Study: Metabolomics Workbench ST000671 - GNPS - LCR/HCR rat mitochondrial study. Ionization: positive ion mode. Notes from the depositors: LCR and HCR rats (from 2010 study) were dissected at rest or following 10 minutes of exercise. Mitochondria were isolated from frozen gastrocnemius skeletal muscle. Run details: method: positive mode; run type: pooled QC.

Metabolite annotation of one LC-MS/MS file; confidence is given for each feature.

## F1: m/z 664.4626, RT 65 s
89.0610 102
133.0862 277 C6H13O3+
165.0912 93 C10H13O2+
177.1126 207 C8H17O4+
233.1901 254 C16H25O+
277.2162 496 C18H29O2+
321.2431 168 C20H33O3+
535.3113 247 C26H47O11+
647.4348 931 C34H63O11+ (NH3 lost)
664.4614 999 C34H66NO11+ precursor
Annotation: C34H66NO11+; most likely C34H62O11 as [M+NH4]+. No structure assigned. Class: Benzene and substituted derivatives.
Chance of each structure for C34H62O11 [M+NH4]+: Oxtoxynol-10, CC(C)(C)CC(C)(C)c1ccc(OCCOCCOCCOCCOCCOCCOCCOCCOCCOCCO)cc1: 48% | something else: 52%

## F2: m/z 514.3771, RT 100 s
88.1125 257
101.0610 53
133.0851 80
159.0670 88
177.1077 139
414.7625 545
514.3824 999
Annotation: Unknown.

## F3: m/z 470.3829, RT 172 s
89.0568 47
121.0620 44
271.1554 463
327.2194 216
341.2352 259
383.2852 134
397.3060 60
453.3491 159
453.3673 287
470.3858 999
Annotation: Unknown.

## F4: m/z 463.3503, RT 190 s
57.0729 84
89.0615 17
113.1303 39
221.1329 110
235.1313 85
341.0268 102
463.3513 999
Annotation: Not annotated.

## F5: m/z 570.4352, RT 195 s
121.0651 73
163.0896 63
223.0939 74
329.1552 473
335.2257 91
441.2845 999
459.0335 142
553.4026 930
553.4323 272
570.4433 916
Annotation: No confident match or formula.

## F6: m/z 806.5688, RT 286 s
184.0738 88 C5H15NO4P+
621.4749 7
647.5217 15
665.5130 65
665.5375 17
747.4557 21
788.5238 63
788.5519 110
788.5837 28
806.5649 999 C46H81NO8P+ precursor
Annotation: Lipid: PC 38:6 (C46H80NO8P, [M+H]+). Sum composition; the individual chains are not resolved.

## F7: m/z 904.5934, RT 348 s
341.3055 64 C21H41O3+
627.5343 999 C41H71O4+
887.5654 129 C47H84O13P+ (NH3 lost)
904.5914 102 C47H87NO13P+ precursor
Annotation: C47H87NO13P+; most likely C47H83O13P as [M+NH4]+. No structure assigned. Class: Glycerophospholipids.

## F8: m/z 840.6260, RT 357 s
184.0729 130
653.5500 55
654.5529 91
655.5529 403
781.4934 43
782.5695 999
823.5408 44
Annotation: Unknown.

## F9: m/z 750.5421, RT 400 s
266.2847 19 C18H36N+
364.2617 164
386.2759 18
387.2902 431 C25H39O3+
510.2964 25 C27H45NO6P+
609.5255 336 C41H69O3+
750.5437 999 C43H77NO7P+ precursor
Annotation: C43H77NO7P+; most likely C43H76NO7P as [M+H]+. No structure assigned. Class: Glycerophospholipids.

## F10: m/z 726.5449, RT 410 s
337.2738 340 C21H37O3+
339.2887 89 C21H39O3+
388.2633 63
390.2768 192 C20H41NO4P+
585.5210 136 C39H69O3+
708.5300 18 C41H75NO6P+ (H2O lost)
726.5439 999 C41H77NO7P+ precursor
Annotation: [M+H]+ of PE O-36:4, C41H76NO7P.

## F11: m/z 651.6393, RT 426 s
264.2684 418 C18H34N+
282.2788 58 C18H36NO+
516.5138 86
534.5248 999 C35H68NO2+
552.5358 320 C35H70NO3+ (C6H13N lost)
651.6395 183 C41H83N2O3+ precursor
Annotation: [M+NH4]+ of Cer 41:2;O2, C41H79NO3.

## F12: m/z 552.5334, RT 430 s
252.2676 82 C17H34N+
264.2692 886 C18H34N+
282.2802 110 C18H36NO+
516.5137 123 C35H66NO+ (2 H2O lost)
534.5244 999 C35H68NO2+ (H2O lost)
552.5342 235 C35H70NO3+ precursor
Annotation: Head-group and chain ions give ceramide: Cer 18:1;O2/17:0, C35H69NO3, [M+H]+.

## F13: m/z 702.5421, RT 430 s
266.2842 21 C18H36N+
311.2610 63 C22H33N+•
313.2744 192 C19H37O3+
339.2895 198 C21H39O3+
364.2613 79 C18H39NO4P+
390.2786 119 C20H41NO4P+
392.2874 24
436.2834 41 C21H43NO6P+
561.5211 132 C37H69O3+
702.5438 999 C39H77NO7P+ precursor
Annotation: C39H77NO7P+; most likely C39H76NO7P as [M+H]+. No structure assigned. Class: Glycerophospholipids.

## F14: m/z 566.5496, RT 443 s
252.2694 67 C17H34N+
264.2692 750 C18H34N+
282.2805 94 C18H36NO+
530.5311 111 C36H68NO+ (2 H2O lost)
548.5420 999 C36H70NO2+ (H2O lost)
566.5516 216 C36H72NO3+ precursor
Annotation: ceramide; Cer 18:1;O2/18:0; C36H71NO3; [M+H]+.

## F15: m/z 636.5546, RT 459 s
337.2742 712 C21H37O3+
339.2892 717 C21H39O3+
601.5196 999 C39H69O4+ (H2O + NH3 lost)
619.5301 370 C39H71O5+ (NH3 lost)
636.5576 787 C39H74NO5+ precursor
Annotation: Level 3: DG 18:1_18:2 | C39H70O5 | [M+NH4]+. Chain lengths come from the fragments; sn-positions and double-bond positions are open.

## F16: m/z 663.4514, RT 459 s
327.0850 34
383.1382 41
439.2029 133 C26H32O4P+
495.2668 326 C30H40O4P+
551.3292 284 C34H48O4P+
607.3913 410 C38H56O4P+ (C4H8 lost)
663.4549 999 C42H64O4P+ precursor
Annotation: Neutral formula C42H63O4P ([M+H]+); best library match Tris(2,4-di-tert-butylphenyl)phosphate, SMILES CC(C)(C)c1ccc(OP(=O)(Oc2ccc(C(C)(C)C)cc2C(C)(C)C)Oc2ccc(C(C)(C)C)cc2C(C)(C)C)c(C(C)(C)C)c1. Compound class: Organic phosphoric acids and derivatives.

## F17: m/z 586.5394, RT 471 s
313.2742 999 C19H37O3+
551.5039 977 C35H67O4+ (H2O + NH3 lost)
569.5173 84 C35H69O5+ (NH3 lost)
586.5406 338 C35H72NO5+ precursor
Annotation: Level 3: DG 16:0_16:0 | C35H68O5 | [M+NH4]+.

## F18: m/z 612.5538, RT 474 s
313.2753 567 C19H37O3+
339.2897 551 C21H39O3+
577.5206 999 C37H69O4+ (H2O + NH3 lost)
595.5305 126 C37H71O5+ (NH3 lost)
612.5577 460 C37H74NO5+ precursor
Annotation: Lipid: DG 16:0_18:1 (C37H70O5, [M+NH4]+). Double-bond positions are not determined.

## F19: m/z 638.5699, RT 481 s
313.2718 46
337.2737 41 C21H37O3+
339.2894 997 C21H39O3+
603.5349 999 C39H71O4+ (H2O + NH3 lost)
621.5453 144 C39H73O5+ (NH3 lost)
638.5739 492 C39H76NO5+ precursor
Annotation: diacylglycerol; DG 18:1_18:1; C39H72O5; [M+NH4]+. Chain lengths come from the fragments; sn-positions and double-bond positions are open.

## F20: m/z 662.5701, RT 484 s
203.1818 40
269.2273 135 C20H29+
287.2373 140 C20H31O+
341.3055 849 C21H41O3+
361.2773 153 C26H35N+•
627.5369 154 C41H71O4+ (H2O + NH3 lost)
645.5458 374 C41H73O5+ (NH3 lost)
662.5731 999 C41H76NO5+ precursor
Annotation: [M+NH4]+ of DG 18:0_20:4, C41H72O5 (rule-based lipid annotation).

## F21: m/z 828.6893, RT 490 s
264.2689 151 C18H34N+
618.6207 74 C41H80NO2+
630.6194 366 C42H80NO2+
632.6367 52 C42H82NO2+
648.6299 390 C42H82NO3+
810.6827 999 C48H92NO8+ (H2O lost)
828.6935 425 C48H94NO9+ precursor
Annotation: C48H94NO9+; most likely C48H93NO9 as [M+H]+. No structure assigned. Class: Sphingolipids.

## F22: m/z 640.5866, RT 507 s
339.2895 399 C21H39O3+
341.3053 373 C21H41O3+
605.5505 999 C39H73O4+ (H2O + NH3 lost)
623.5539 126
640.5869 419 C39H78NO5+ precursor
Annotation: Fragments are those of a diacylglycerol. Mass fits DG 18:0_18:1, C39H74O5, as [M+NH4]+. Chain lengths come from the fragments; sn-positions and double-bond positions are open.

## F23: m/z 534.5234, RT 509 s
264.2688 192 C18H34N+
278.2249 17
282.2776 45
294.2834 89
397.0560 20
404.2298 34
516.5121 252 C35H66NO+ (H2O lost)
517.3633 109
517.4070 46
534.5244 999 C35H68NO2+ precursor
Annotation: ceramide; Cer 18:1;O2/17:0; C35H69NO3; [M+H-H2O]+.

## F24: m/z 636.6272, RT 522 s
252.2675 74 C17H34N+
264.2693 365 C18H34N+
282.2783 66 C18H36NO+
600.6039 101
618.6196 999 C41H80NO2+ (H2O lost)
636.6295 290 C41H82NO3+ precursor
Annotation: Cer 18:1;O2/23:0, C41H81NO3, [M+H]+; ceramide by its class-specific fragments.

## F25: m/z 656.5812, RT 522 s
297.0088 54
383.3026 89
383.3183 119 C23H43O4+
411.3462 399 C25H47O4+
439.3805 556 C27H51O4+
467.4048 189
495.4342 415
591.3747 274
656.5845 999 C39H78NO6+ precursor
Annotation: triacylglycerol; TG 36:0; C39H74O6; [M+NH4]+.

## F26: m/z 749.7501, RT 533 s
264.2682 219 C18H34N+
614.6246 76
632.6335 999 C42H82NO2+
650.6429 348 C42H84NO3+ (C6H13N lost)
749.7494 242 C48H97N2O3+ precursor
Annotation: [M+NH4]+ of Cer 48:2;O2, C48H93NO3.

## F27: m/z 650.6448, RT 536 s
264.2682 317 C18H34N+
614.6241 99 C42H80NO+ (2 H2O lost)
632.6337 999 C42H82NO2+ (H2O lost)
650.6440 326 C42H84NO3+ precursor
Annotation: [M+H]+ of Cer 18:1;O2/24:0, C42H83NO3 (rule-based lipid annotation). Double-bond positions are not determined. May be an in-source fragment of F26.

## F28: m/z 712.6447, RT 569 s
197.0773 38
411.3471 140 C25H47O4+
439.3803 492 C27H51O4+
467.4031 234
495.4402 376 C31H59O4+
523.4620 42
523.4797 92
551.5065 243 C35H67O4+
579.5241 77
712.6446 999 C43H86NO6+ precursor
Annotation: Lipid: TG 40:0 (C43H82O6, [M+NH4]+). Only the total of carbons and double bonds is known.

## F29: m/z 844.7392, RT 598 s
545.4570 50 C35H61O4+
547.4727 301 C35H63O4+
549.4903 79 C35H65O4+
571.4738 91 C37H63O4+
573.4889 124 C37H65O4+
575.5054 54 C37H67O4+
599.5049 166 C39H67O4+
601.5215 22 C39H69O4+
827.7155 110 C53H95O6+ (NH3 lost)
844.7415 999 C53H98NO6+ precursor
Annotation: triacylglycerol; TG 50:4; C53H94O6; [M+NH4]+.

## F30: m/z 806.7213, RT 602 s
184.0729 999
533.4556 73 C34H61O4+
535.4699 310 C34H63O4+
547.4744 99 C35H63O4+
549.4850 138 C35H65O4+
639.5008 42
665.5072 56
806.7228 645 C50H96NO6+ precursor
Annotation: Lipid: TG 47:2 (C50H92O6, [M+NH4]+). Only the total of carbons and double bonds is known.

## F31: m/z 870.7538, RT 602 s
565.8047 28
571.4724 35 C37H63O4+
573.4895 225 C37H65O4+
575.5035 184 C37H67O4+
597.4865 203 C39H65O4+
599.5062 53 C39H67O4+
613.8940 18
835.7051 14
853.7285 112 C55H97O6+ (NH3 lost)
870.7524 999 C55H100NO6+ precursor
Annotation: triacylglycerol; TG 52:5; C55H96O6; [M+NH4]+. Only the total of carbons and double bonds is known.

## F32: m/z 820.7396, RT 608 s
521.4559 51 C33H61O4+
523.4703 289 C33H63O4+
547.4697 371 C35H63O4+
549.4871 116 C35H65O4+
575.5027 336 C37H67O4+
577.5269 19
803.7123 19 C51H95O6+ (NH3 lost)
820.7367 999 C51H98NO6+ precursor
Annotation: triacylglycerol; TG 48:2; C51H94O6; [M+NH4]+. Only the total of carbons and double bonds is known.

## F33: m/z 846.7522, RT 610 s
547.4721 147 C35H63O4+
549.4883 334 C35H65O4+
551.5023 29 C35H67O4+
573.4888 330 C37H65O4+
575.5032 305 C37H67O4+
577.5236 23
601.5178 118 C39H69O4+
829.7322 60 C53H97O6+ (NH3 lost)
846.7555 999 C53H100NO6+ precursor
Annotation: triacylglycerol; TG 50:3; C53H96O6; [M+NH4]+.

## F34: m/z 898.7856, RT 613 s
599.5024 476 C39H67O4+
601.5181 739 C39H69O4+
881.7578 246 C57H101O6+ (NH3 lost)
898.7840 999 C57H104NO6+ precursor
Annotation: Level 3: TG 54:5 | C57H100O6 | [M+NH4]+. Sum composition; the individual chains are not resolved.

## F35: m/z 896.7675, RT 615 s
311.2371 25 C22H31O+
313.2740 23 C19H37O3+
551.5035 473 C35H67O4+
623.5042 200 C41H67O4+
879.7383 47
896.7715 999 C57H102NO6+ precursor
Annotation: Level 3: TG 54:6 | C57H98O6 | [M+NH4]+. Only the total of carbons and double bonds is known.

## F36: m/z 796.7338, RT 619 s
277.2209 46
495.4392 93 C31H59O4+
523.4724 999 C33H63O4+
537.4914 44 C34H65O4+
551.5032 484 C35H67O4+
579.5337 65 C37H71O4+
723.6926 77
779.5089 72
779.5314 87
Annotation: Lipid: TG 46:0 (C49H94O6, [M+NH4]+).

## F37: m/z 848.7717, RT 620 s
549.4872 439 C35H65O4+
551.5019 189 C35H67O4+
575.5026 597 C37H67O4+
577.5184 302 C37H69O4+
603.5323 89 C39H71O4+
848.7686 999 C53H102NO6+ precursor
Annotation: Lipid: TG 50:2 (C53H98O6, [M+NH4]+).

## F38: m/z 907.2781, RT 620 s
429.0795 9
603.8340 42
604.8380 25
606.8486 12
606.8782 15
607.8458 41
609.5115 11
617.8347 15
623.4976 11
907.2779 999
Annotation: Not annotated.
